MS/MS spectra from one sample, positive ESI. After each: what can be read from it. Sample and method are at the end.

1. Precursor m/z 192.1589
41.0378 100 C3H5+ loss of C6H17NO3
42.0331 19 C2H4N+ loss of C7H18O3
43.0533 28 C3H7+ loss of C6H15NO3
56.0494 28 C3H6N+ loss of C6H16O3
58.0646 14 C3H8N+ loss of C6H14O3
59.0487 41 C3H7O+ loss of C6H15NO2
68.0481 8 C4H6N+ loss of C5H16O3
81.0558 6
81.0686 8 C6H9+ loss of C3H13NO3
114.0916 6 C6H12NO+ loss of C3H10O2
Assignment: Ion C9H22NO3+, likely [M+H]+ of C9H21NO3; structure open. Confidence 0.99. It comes off at 0.5 min.
Ranked candidates for C9H21NO3 [M+H]+: 21% Triisopropanolamine, CC(O)CN(CC(C)O)CC(C)O; 79% something else

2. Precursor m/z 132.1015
43.0171 22 C2H3O+ loss of C4H11NO
43.0532 33 C3H7+ loss of C3H7NO2
44.0493 100 C2H6N+ loss of C4H8O2
55.9348 17
67.0543 24 C5H7+ loss of CH7NO2
69.0701 61 C5H9+ loss of CH5NO2
73.0643 23 C4H9O+ loss of C2H5NO
86.0593 22 C4H8NO+ loss of C2H6O
86.0972 63 C5H12N+ loss of CH2O2
90.9025 64
Assignment: Ion C6H14NO2+, likely [M+H]+ of C6H13NO2; structure open. Confidence 0.99. It comes off at 0.6 min.
Ranked candidates for C6H13NO2 [M+H]+: 34% Leucine, CC(C)CC(N)C(=O)O; 10% Norleucine, CCCCC(N)C(=O)O; 9% Isoleucine, CCC(C)C(N)C(=O)O; 47% something else

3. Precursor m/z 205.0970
91.0537 71 C7H7+ loss of C4H6N2O2
104.0516 6
115.0536 50 C9H7+ loss of C2H6N2O2
116.0508 8
117.0567 58 C8H7N+•
118.0646 100 C8H8N+ loss of C3H5NO2
128.0486 6 C9H6N+ loss of C2H7NO2
130.0647 18 C9H8N+ loss of C2H5NO2
142.0648 7 C10H8N+ loss of CH5NO2
143.0730 46 C10H9N+•
Assignment: Ion C11H13N2O2+, likely [M+H]+ of C11H12N2O2; structure open. Confidence 0.95. It comes off at 0.7 min.
Ranked candidates for C11H12N2O2 [M+H]+: 30% Tryptophan, NC(Cc1c[nH]c2ccccc12)C(=O)O; 70% something else

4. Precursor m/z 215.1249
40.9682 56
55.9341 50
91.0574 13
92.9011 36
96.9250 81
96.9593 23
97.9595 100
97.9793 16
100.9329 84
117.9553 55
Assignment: Not annotated. It comes off at 1.3 min.

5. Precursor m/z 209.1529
43.0171 84 C2H3O+ loss of C11H18O
55.0542 100 C4H7+ loss of C9H14O2
67.0535 51 C5H7+ loss of C8H14O2
83.0493 87 C5H7O+ loss of C8H14O
83.0849 42 C6H11+ loss of C7H10O2
95.0496 62 C6H7O+ loss of C7H14O
95.0850 48 C7H11+ loss of C6H10O2
107.0849 57 C8H11+ loss of C5H10O2
109.0642 82 C7H9O+ loss of C6H12O
121.1015 52 C9H13+ loss of C4H8O2
Assignment: Ion C13H21O2+, likely [M+H]+ of C13H20O2; structure open. Confidence 0.93. It comes off at 1.3 min.

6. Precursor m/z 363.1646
81.0334 12 C5H5O+
109.0283 31 C6H5O2+
109.1008 58 C8H13+
125.0589 13 C7H9O2+
127.0377 15 C6H7O3+
137.0961 100 C9H13O+
155.1061 18 C9H15O2+
165.0909 93 C10H13O2+ loss of C6H14O7
183.1013 27 C10H15O3+ loss of C6H12O6
327.1436 14 C16H23O7+ loss of 2 H2O
Assignment: Ion C16H27O9+, likely [M+H]+ of C16H26O9; structure open. Confidence 0.95. It comes off at 1.4 min.

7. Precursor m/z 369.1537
133.0644 60 C9H9O+
163.1115 35 C11H15O+
189.0916 31 C12H13O2+ loss of C6H12O6
189.1276 46 C13H17O+ loss of C5H8O7
191.1427 84 C13H19O+ loss of C5H6O7
193.0866 26 C11H13O3+ loss of C7H12O5
207.1377 100 C13H19O2+ loss of C5H6O6
341.1593 30 C17H25O7+ loss of CO
351.1409 23 C18H23O7+ loss of H2O
369.1537 45 C18H25O8+ (precursor)
Assignment: Ion C18H25O8+, likely [M+H]+ of C18H24O8; structure open. Confidence 0.74. It comes off at 1.4 min.

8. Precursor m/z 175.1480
41.0373 12 C3H5+ loss of C10H14
55.0535 11 C4H7+ loss of C9H12
101.0594 12
105.0694 25 C8H9+ loss of C5H10
109.1003 11 C8H13+ loss of C5H6
119.0849 37 C9H11+ loss of C4H8
133.1013 32 C10H13+ loss of C3H6
143.0690 11
145.1009 16 C11H13+ loss of C2H6
175.1471 100 C13H19+ (precursor)
Assignment: The ion is C13H19+. Confidence 0.97. It comes off at 1.4 min.

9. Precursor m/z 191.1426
43.0169 36 C2H3O+ loss of C11H16
55.0529 100 C4H7+ loss of C9H12O
71.0495 49 C4H7O+ loss of C9H12
73.0651 49 C4H9O+ loss of C9H10
95.0845 56 C7H11+ loss of C6H8O
107.0853 99 C8H11+ loss of C5H8O
121.1016 38 C9H13+ loss of C4H6O
125.9932 49
133.1004 84 C10H13+ loss of C3H6O
146.0567 49
Assignment: The ion is C13H19O+. Confidence 0.96. It comes off at 1.5 min.
Ranked candidates for C13H18O [M+H]+: 12% 4-(2,4,4-trimethylcyclohexa-1,5-dien-1-yl)but-3-en-2-one, CC(=O)C=CC1=C(C)CC(C)(C)C=C1; 8% 4-(2,6,6-Trimethylcyclohexa-1,3-dienyl)but-3-en-2-one, CC(=O)C=CC1=C(C)C=CCC1(C)C; 8% 4-(2,3-dimethylcyclohex-2-en-1-ylidene)-3-methylbut-2-enal, CC(=CC=O)C=C1CCCC(C)=C1C; 72% something else

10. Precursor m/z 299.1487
45.0330 10 C2H5O+
57.0331 13 C3H5O+
61.0278 10 C2H5O2+
69.0333 100 C4H5O+
83.0489 30 C5H7O+
85.0280 25 C4H5O2+
107.0854 68 C8H11+ loss of C7H12O6
111.0440 21 C6H7O2+ loss of C9H16O4
129.0540 18 C6H9O3+ loss of C9H14O3
135.0802 65 C9H11O+ loss of C6H12O5
Assignment: Ion C15H23O6+, likely [M+H]+ of C15H22O6; structure open. Confidence 0.97. It comes off at 1.5 min.
Ranked candidates for C15H22O6 [M+H]+: 14% Cc1ccc(C2OCC(O)C(C(O)C(O)CO)O2)cc1C; 11% Cc1ccc(C2OC(CO)C(O)C(C(O)CO)O2)cc1C; 5% Cc1ccc(C2OCC(O)C(C(O)C(O)CO)O2)c(C)c1; 70% something else

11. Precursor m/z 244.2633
41.0376 30 C3H5+
43.0538 100 C3H7+
44.0491 40 C2H6N+
45.0517 4
54.0339 2
55.0522 2
57.0695 74 C4H9+ loss of C11H25NO
58.0738 2
71.0852 9 C5H11+ loss of C10H23NO
105.0689 3
Assignment: Ion C15H34NO+, likely [M+H]+ of C15H33NO; structure open. Confidence 0.97. It comes off at 1.6 min.
Ranked candidates for C15H33NO [M+H]+: 45% 2-(tridecan-2-ylamino)ethanol, CCCCCCCCCCCC(C)NCCO; 5% 2-tridecoxyethanamine, CCCCCCCCCCCCCOCCN; 50% something else

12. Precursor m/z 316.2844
43.0537 10 C3H7+
57.0693 24 C4H9+
71.0852 16 C5H11+
74.0596 22 C3H8NO+
85.1005 11 C6H13+
88.0748 56 C4H10NO+
106.0861 34 C4H12NO2+
134.0808 13 C5H12NO3+ loss of C13H26
256.2630 100 C16H34NO+ loss of C2H4O2
316.2844 88 C18H38NO3+ (precursor)
Assignment: The ion is C18H38NO3+. Confidence 1.00. It comes off at 1.7 min.
Ranked candidates for C18H37NO3 [M+H]+: 25% N,N-bis(2-hydroxyethyl)tetradecanamide, CCCCCCCCCCCCCC(=O)N(CCO)CCO; 75% something else

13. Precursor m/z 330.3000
57.0691 15 C4H9+
70.0640 5 C4H8N+
71.0853 9 C5H11+
74.0588 4
87.0436 100 C4H7O2+
88.0753 58 C4H10NO+
148.0959 5 C6H14NO3+ loss of C13H26
256.2629 34 C16H34NO+ loss of C3H6O2
270.2787 73 C17H36NO+ loss of C2H4O2
330.2999 74 C19H40NO3+ (precursor)
Assignment: The ion is C19H40NO3+. Confidence 0.98. It comes off at 1.7 min.
Ranked candidates for C19H39NO3 [M+H]+: 14% CCCCCCCCCCCCCN(CCO)CCOC(C)=O (in silico); 86% something else

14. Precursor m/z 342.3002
55.0175 8 C3H3O+
57.0693 20 C4H9+
71.0857 12 C5H11+
88.0752 31 C4H10NO+
95.0847 5 C7H11+
99.0436 100 C5H7O2+
102.0900 5 C5H12NO+
160.0953 5 C7H14NO3+ loss of C13H26
270.2787 81 C17H36NO+ loss of C3H4O2
342.3003 77 C20H40NO3+ (precursor)
Assignment: The ion is C20H40NO3+. Confidence 0.91. It comes off at 1.7 min.

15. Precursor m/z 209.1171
45.0334 8 C2H5O+ loss of C10H12O2
57.0325 7 C3H5O+ loss of C9H12O2
65.0376 7 C5H5+ loss of C7H12O3
77.0373 16 C6H5+ loss of C6H12O3
79.0537 7 C6H7+ loss of C6H10O3
84.9592 12
91.0537 100 C7H7+ loss of C5H10O3
105.0694 14 C8H9+ loss of C4H8O3
107.0847 10 C8H11+ loss of C4H6O3
118.9184 10
Assignment: Ion C12H17O3+, likely [M+H]+ of C12H16O3; structure open. Confidence 0.98. It comes off at 1.7 min.

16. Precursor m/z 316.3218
41.0379 20 C3H5+
42.0334 16 C2H4N+
43.0535 98 C3H7+
44.0489 29 C2H6N+
45.0330 8 C2H5O+
57.0697 100 C4H9+
70.0650 56 C4H8N+
71.0851 12 C5H11+
88.0755 46 C4H10NO+
106.0862 16 C4H12NO2+
Assignment: Ion C19H42NO2+, likely [M+H]+ of C19H41NO2; structure open. Likely class: Organonitrogen compounds. Confidence 0.94. It comes off at 1.8 min.
Ranked candidates for C19H41NO2 [M+H]+: 44% 2-[2-hydroxyethyl(pentadecyl)amino]ethanol, CCCCCCCCCCCCCCCN(CCO)CCO; 4% 2-[2-hydroxyethyl(13-methyltetradecyl)amino]ethanol, CC(C)CCCCCCCCCCCCN(CCO)CCO; 52% something else

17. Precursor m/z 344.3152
43.0534 3
57.0693 10 C4H9+
71.0853 6 C5H11+
74.0595 23 C3H8NO+
85.1003 5 C6H13+
88.0750 33 C4H10NO+
134.0806 12 C5H12NO3+
284.2955 79 C18H38NO+ loss of C2H4O2
285.2981 2
344.3160 100 C20H42NO3+ (precursor)
Assignment: Ion C20H42NO3+, likely [M+H]+ of C20H41NO3; structure open. Confidence 0.92. It comes off at 1.8 min.

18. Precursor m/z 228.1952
55.0535 61 C4H7+ loss of C9H19NO2
67.0535 44 C5H7+ loss of C8H19NO2
69.0691 22 C5H9+ loss of C8H17NO2
81.0687 50 C6H9+ loss of C7H17NO2
83.0854 49 C6H11+ loss of C7H15NO2
95.0859 100 C7H11+ loss of C6H15NO2
109.1012 62 C8H13+ loss of C5H13NO2
119.0846 23 C9H11+ loss of C4H15NO2
123.1165 15 C9H15+ loss of C4H11NO2
133.0999 17 C10H13+ loss of C3H13NO2
Assignment: The ion is C13H26NO2+. Confidence 1.00. It comes off at 1.8 min.

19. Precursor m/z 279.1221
43.0170 86 C2H3O+
107.0851 41 C8H11+ loss of C7H8O5
133.1009 29 C10H13+ loss of C5H6O5
145.1007 100 C11H13+ loss of C4H6O5
163.1110 34 C11H15O+ loss of C4H4O4
171.0799 54 C12H11O+ loss of C3H8O4
173.0965 39 C12H13O+ loss of C3H6O4
189.0908 20 C12H13O2+ loss of C3H6O3
215.1070 71 C14H15O2+ loss of CH2O2 + H2O
235.0976 32 C13H15O4+ loss of C2H4O
Assignment: Ion C15H19O5+, likely [M+H]+ of C15H18O5; structure open. Confidence 0.87. It comes off at 2.0 min.

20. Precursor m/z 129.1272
41.0378 18 C3H5+ loss of C5H12O
45.0328 10 C2H5O+ loss of C6H12
55.0527 28
57.0696 21 C4H9+ loss of C4H8O
59.0480 5 C3H7O+ loss of C5H10
69.0693 100 C5H9+ loss of C3H8O
71.0847 9 C5H11+ loss of C3H6O
73.0648 22 C4H9O+ loss of C4H8
111.1164 16 C8H15+ loss of H2O
129.1251 10
Assignment: The ion is C8H17O+. Confidence 0.99. It comes off at 2.4 min.

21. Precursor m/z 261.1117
43.0173 27 C2H3O+
105.0686 16 C8H9+ loss of C7H8O4
128.0609 20 C10H8+•
143.0851 41 C11H11+ loss of C4H6O4
144.0913 27
145.1008 75 C11H13+ loss of C4H4O4
161.0949 17 C11H13O+ loss of C4H4O3
171.0802 100 C12H11O+ loss of C3H6O3
171.1156 20 C13H15+ loss of C2H2O4
173.0950 21 C12H13O+ loss of C3H4O3
Assignment: The ion is C15H17O4+. May be an in-source fragment. Confidence 1.00. It comes off at 2.6 min.

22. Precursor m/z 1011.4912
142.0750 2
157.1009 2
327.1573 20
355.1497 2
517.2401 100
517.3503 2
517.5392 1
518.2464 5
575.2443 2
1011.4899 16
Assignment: No annotation. It comes off at 2.8 min.

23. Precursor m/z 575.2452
237.0862 15 C14H14NaO2+
255.0965 17 C14H16NaO3+
295.1159 14
299.0850 41
327.1584 53 C20H23O4+
371.1819 20
415.1718 73
475.1925 52
515.2234 57 C26H36NaO9+ loss of C2H4O2
575.2457 100 C28H40NaO11+ (precursor)
Assignment: Ion C28H40NaO11+, likely [M+Na]+ of C28H40O11; structure open. Likely class: Carboxylic acids and derivatives. Confidence 0.94. It comes off at 2.8 min.
Ranked candidates for C28H40O11 [M+Na]+: 38% CC=C(C)C(=O)OC1C(C)=C2C(C1OC(=O)CCCCC)C(C)(OC(C)=O)CC(O)C1(O)C2OC(=O)C1(C)O; 62% something else

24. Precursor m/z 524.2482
55.0536 13 C4H7+
83.0486 100 C5H7O+
83.0938 4
171.1009 32 C9H15O3+
199.0963 18 C10H15O4+
209.0799 7 C11H13O4+
219.1012 3
261.1112 2
389.1592 4
407.1690 2
Assignment: Ion C26H38NO10+, likely [M+NH4]+ of C26H34O10; structure open. Likely class: Benzodioxoles. Confidence 1.00. It comes off at 3.4 min.
Ranked candidates for C26H34O10 [M+NH4]+: 42% Neohelmanthicin A, CC=C(C)C(=O)OC(c1cc(OC)c2c(c1)OCO2)C(C)OC(=O)C(C)(O)C(C)OC(=O)C(C)=CC; 58% something else

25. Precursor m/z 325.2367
67.0535 42 C5H7+
81.0689 56 C6H9+
83.0851 100 C6H11+
95.0855 51 C7H11+
109.1002 69 C8H13+
121.0993 51
135.1167 41 C10H15+ loss of C9H18O4
149.1323 72 C11H17+ loss of C8H16O4
205.1936 53 C15H25+ loss of C4H8O4
325.2356 63 C19H33O4+ (precursor)
Assignment: The ion is C19H33O4+. Confidence 0.99. It comes off at 3.8 min.

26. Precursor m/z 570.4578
45.0322 5 C2H5O+
89.0592 67 C4H9O2+
133.0849 46 C6H13O3+
177.1121 24 C8H17O4+
265.1621 3
283.1748 7 C12H27O7+
327.1989 5 C14H31O8+
371.2269 100 C16H35O9+ loss of C13H29N
371.2961 4
570.4525 4 C29H64NO9+ (precursor)
Assignment: Ion C29H64NO9+, likely [M+NH4]+ of C29H60O9; structure open. Confidence 0.93. It comes off at 3.9 min.
Ranked candidates for C29H60O9 [M+NH4]+: 23% CCCCCCCCCCCC(C)OCCOCCOCCOCCOCCOCCOCCOCCO; 6% CCCCCCCCCCCCCOCCOCCOCCOCCOCCOCCOCCOCCO; 3% CCCCCCC(CCCCCC)OCCOCCOCCOCCOCCOCCOCCOCCO (in silico); 68% something else

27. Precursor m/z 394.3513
45.0329 8 C2H5O+
57.0327 2
89.0594 11
133.0853 11
195.1226 100 C8H19O5+ loss of C13H29N
195.1911 3
195.2098 1
196.1279 1
342.2142 1
377.3259 6 C21H45O5+ loss of NH3
Assignment: Ion C21H48NO5+, likely [M+NH4]+ of C21H44O5; structure open. Likely class: Organooxygen compounds. Confidence 0.91. It comes off at 4.1 min.
Ranked candidates for C21H44O5 [M+NH4]+: 26% 2-[2-[2-(2-tridecoxyethoxy)ethoxy]ethoxy]ethanol, CCCCCCCCCCCCCOCCOCCOCCOCCO; 3% 2-[2-[2-[2-(11-methyldodecoxy)ethoxy]ethoxy]ethoxy]ethanol, CC(C)CCCCCCCCCCOCCOCCOCCOCCO; 71% something else

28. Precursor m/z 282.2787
41.0376 63 C3H5+
43.0537 53 C3H7+
55.0537 100 C4H7+
57.0691 53 C4H9+
67.0531 13 C5H7+
69.0695 85 C5H9+
77.0374 13 C6H5+
81.0683 19
97.1001 13 C7H13+ loss of C11H23NO
105.0702 13 C8H9+ loss of C10H27NO
Assignment: The ion is C18H36NO+. Confidence 1.00. It comes off at 4.6 min.

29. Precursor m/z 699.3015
293.1122 3
296.1499 4 C15H22NO5+
521.2132 3
607.2545 5 C35H35N4O6+ loss of C3H8O3
635.2486 100 C36H35N4O7+ loss of C2H8O2
636.2540 10
667.2735 35 C37H39N4O8+ loss of CH4O
667.5727 4
668.2760 5
699.3010 23 C38H43N4O9+ (precursor)
Assignment: Ion C38H43N4O9+, likely [M+H]+ of C38H42N4O9; structure open. Likely class: Tetrapyrroles and derivatives. Confidence 0.95. It comes off at 5.1 min.
Ranked candidates for C38H42N4O9 [M+H]+: 10% COC(=O)CCC1=C(CC(=O)OC)c2cc3[nH]c(cc4nc(cc5[nH]c(cc1n2)c(CCC(=O)OC)c5CC(=O)OC)C(C)(C)C4=O)c(C)c3C; 8% COC(=O)CCC1=C(CC(=O)OC)c2cc3[nH]c(cc4nc(cc5[nH]c(cc1n2)c(CCC(=O)OC)c5CC(=O)OC)C(=O)C4(C)C)c(C)c3C; 4% CCc1c(C)c2cc3[nH]c(cc4nc(c(C(C(=O)OC)C(=O)OC)c5nc(cc1[nH]2)C(C)=C5C(=O)OC)C(CCC(=O)OC)C4C)c(C)c3C=O (in silico); 78% something else

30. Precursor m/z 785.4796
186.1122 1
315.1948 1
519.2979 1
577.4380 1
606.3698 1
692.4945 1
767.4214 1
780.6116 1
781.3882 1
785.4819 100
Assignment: Not annotated. It comes off at 5.1 min.

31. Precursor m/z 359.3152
57.0698 11 C4H9+
71.0855 24 C5H11+
81.0701 10 C6H9+
83.0851 12 C6H11+
95.0860 17 C7H11+
97.1012 11 C7H13+
109.1010 12 C8H13+
267.2686 29 C18H35O+ loss of C3H8O3
285.2810 13
341.3058 100 C21H41O3+ loss of H2O
Assignment: Level 3: C21H42O4 | [M+H]+ | MG 18:0 or isomer. It comes off at 5.2 min.

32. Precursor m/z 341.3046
43.0535 37 C3H7+
57.0329 30 C3H5O+
57.0694 100 C4H9+
71.0849 83 C5H11+
81.0690 25 C6H9+
83.0842 17 C6H11+
85.1003 54 C6H13+
95.0848 27 C7H11+
109.1001 18 C8H13+
341.3039 39 C21H41O3+ (precursor)
Assignment: The ion is C21H41O3+. Confidence 1.00. It comes off at 5.3 min.

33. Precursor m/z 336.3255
55.0537 45 C4H7+
57.0699 53 C4H9+
69.0696 100 C5H9+
81.0699 45 C6H9+
83.0855 88 C6H11+
95.0862 70 C7H11+
97.0647 39 C6H9O+
97.1010 90 C7H13+
109.1012 84 C8H13+
111.1173 39 C8H15+
Assignment: The ion is C22H42NO+. Confidence 0.97. It comes off at 5.5 min.

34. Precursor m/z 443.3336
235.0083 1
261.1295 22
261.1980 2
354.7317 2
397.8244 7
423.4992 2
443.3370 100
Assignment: No annotation. It comes off at 8.0 min.

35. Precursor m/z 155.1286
42.0330 85 C2H4N+ loss of C5H11N3
58.0648 60 C3H8N+ loss of C4H7N3
70.0412 5
71.0604 16 C3H7N2+ loss of C4H8N2
83.0601 13 C4H7N2+ loss of C3H8N2
85.0752 100 C4H9N2+ loss of C3H6N2
95.0589 14 C5H7N2+ loss of C2H8N2
112.0872 87 C5H10N3+ loss of C2H5N
112.1281 4
155.1288 64 C7H15N4+ (precursor)
Assignment: Ion C7H15N4+, likely [M+H]+ of C7H14N4; structure open. Confidence 0.95. It comes off at 9.8 min.
Ranked candidates for C7H14N4 [M+H]+: 26% 1,3,6,8-tetrazatricyclo[4.3.1.13,8]undecane, C1CN2CN3CN1CN(C2)C3; 9% 2-methyl-1,3,5,7-tetrazatricyclo[3.3.1.13,7]decane, CC1N2CN3CN(C2)CN1C3; 4% CN1CN2CC(=N)CN(C1)C2 (in silico); 61% something else

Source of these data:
Species: Thapsia garganica
Preparation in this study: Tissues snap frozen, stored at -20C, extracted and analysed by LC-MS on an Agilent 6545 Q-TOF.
Dataset: Thapsia Chemical Defense
MassIVE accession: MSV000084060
